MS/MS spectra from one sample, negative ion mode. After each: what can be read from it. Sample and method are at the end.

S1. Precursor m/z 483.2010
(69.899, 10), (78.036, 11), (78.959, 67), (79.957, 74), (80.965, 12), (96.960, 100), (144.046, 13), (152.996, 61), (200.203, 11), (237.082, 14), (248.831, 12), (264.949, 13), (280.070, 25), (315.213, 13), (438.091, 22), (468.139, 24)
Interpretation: No annotation. Collision energy 27.5.

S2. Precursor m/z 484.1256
(293.070, 19) (C17H11NO4-•), (294.077, 10) (C17H12NO4-), (321.065, 6), (322.072, 100) (C18H12NO5-), (484.125, 4) (C24H22NO10- precursor)
Interpretation: C24H22NO10-; most likely C24H23NO10 as [M-H]-. No structure assigned. (p = 0.96). Collision energy 27.5.

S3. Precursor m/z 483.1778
(116.051, 42) (C8H6N-), (119.050, 15) (C8H7O-), (148.077, 10) (C9H10NO-), (160.076, 8) (C10H10NO-), (169.077, 48) (C11H9N2-), (171.093, 9) (C11H11N2-), (234.093, 12) (C16H12NO-), (260.108, 8) (C18H14NO-), (277.135, 81) (C18H17N2O-), (321.125, 92) (C19H17N2O3-), (483.178, 100) (C25H27N2O8- precursor)
Interpretation: C25H27N2O8-; most likely C25H28N2O8 as [M-H]-. No structure assigned. (p = 0.99). Collision energy 27.5.
Chance of each structure for C25H28N2O8 [M-H]-: O=C(O)C1Cc2c([nH]c3ccccc23)C(Cc2ccc(OC3OC(CO)C(O)C(O)C3O)cc2)N1 (in silico) (13%); none of these (87%)

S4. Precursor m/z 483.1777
(92.050, 25) (C6H6N-), (116.050, 14) (C8H6N-), (169.077, 79) (C11H9N2-), (171.093, 16) (C11H11N2-), (183.092, 4) (C12H11N2-), (184.076, 27) (C12H10NO-), (227.082, 4) (C13H11N2O2-), (234.092, 8) (C16H12NO-), (260.107, 6), (275.118, 7) (C18H15N2O-), (277.108, 4) (C15H17O5-), (277.135, 65) (C18H17N2O-), (321.125, 84) (C19H17N2O3-), (380.974, 4), (431.685, 4), (483.178, 100) (C25H27N2O8- precursor)
Interpretation: C25H27N2O8-; most likely C25H28N2O8 as [M-H]-. No structure assigned. (p = 0.98). Collision energy 27.5.
Chance of each structure for C25H28N2O8 [M-H]-: O=C(O)C1Cc2c([nH]c3ccccc23)C(Cc2ccc(OC3OC(CO)C(O)C(O)C3O)cc2)N1 (in silico) (13%); none of these (87%)

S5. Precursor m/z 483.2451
(59.014, 17) (C2H3O2-), (71.014, 18) (C3H3O2-), (73.030, 10) (C3H5O2-), (85.029, 8) (C4H5O2-), (89.025, 7) (C3H5O3-), (101.024, 39) (C4H5O3-), (113.024, 16) (C5H5O3-), (159.030, 5) (C6H7O5-), (161.045, 11) (C6H9O5-), (291.182, 29) (C14H27O6-), (423.224, 100) (C19H35O10-)
Interpretation: Composition C21H39O12-; not identified further. (p = 0.99). Collision energy 27.5.

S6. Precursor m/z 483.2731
(78.959, 5) (O3P-), (152.996, 24) (C3H6O5P-), (255.233, 100) (C16H31O2-), (483.273, 62) (C22H44O9P- precursor)
Interpretation: Lipid: LPG 16:0 (C22H45O9P, [M-H]-). Branching and the place of the chain on the backbone are not determined. Collision energy 27.5.

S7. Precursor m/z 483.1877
(71.014, 2) (C3H3O2-), (99.008, 1) (C4H3O3-), (101.024, 1) (C4H5O3-), (113.025, 1) (C5H5O3-), (123.009, 7), (124.016, 2) (C6H4O3-•), (125.024, 3) (C6H5O3-), (139.004, 1), (141.019, 2) (C6H5O4-), (151.004, 12), (168.006, 2) (C7H4O5-•), (169.014, 15) (C7H5O5-), (191.056, 4) (C7H11O6-), (193.051, 1) (C10H9O4-), (313.056, 2) (C13H13O9-), (367.103, 2) (C17H19O9-), (483.188, 100) (C23H31O11- precursor)
Interpretation: C23H31O11-; most likely C23H32O11 as [M-H]-. No structure assigned. (p = 0.95). Collision energy 27.5.
Chance of each structure for C23H32O11 [M-H]-: CC(C)(O)C1CC=C(COC2OC(COC(=O)c3cc(O)c(O)c(O)c3)C(O)C(O)C2O)CC1 (10%); CC1(C)OC2(C)CCC1CC2OC1OC(COC(=O)c2cc(O)c(O)c(O)c2)C(O)C(O)C1O (6%); none of these (84%)

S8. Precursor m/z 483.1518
(59.014, 19) (C2H3O2-), (71.014, 10) (C3H3O2-), (89.024, 9) (C3H5O3-), (96.960, 29), (149.024, 4) (C8H5O3-), (164.048, 43) (C9H8O3-•), (175.003, 5), (179.071, 16) (C10H11O3-), (190.027, 70) (C10H6O4-•), (205.051, 100) (C11H9O4-), (206.059, 16) (C11H10O4-•), (208.038, 9), (221.081, 26) (C12H13O4-), (223.061, 62) (C11H11O5-), (250.049, 5), (265.072, 48) (C13H13O6-), (295.082, 31) (C14H15O7-), (325.093, 48) (C15H17O8-), (385.115, 18) (C17H21O10-), (483.151, 57) (C22H27O12- precursor)
Interpretation: C22H27O12-; most likely C22H28O12 as [M-H]-. No structure assigned. Class: Cinnamic acids and derivatives. (p = 1.00). Collision energy 27.5.

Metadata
Study organism: Coptis chinensis
Mass spectrometer: Q Exactive
Title: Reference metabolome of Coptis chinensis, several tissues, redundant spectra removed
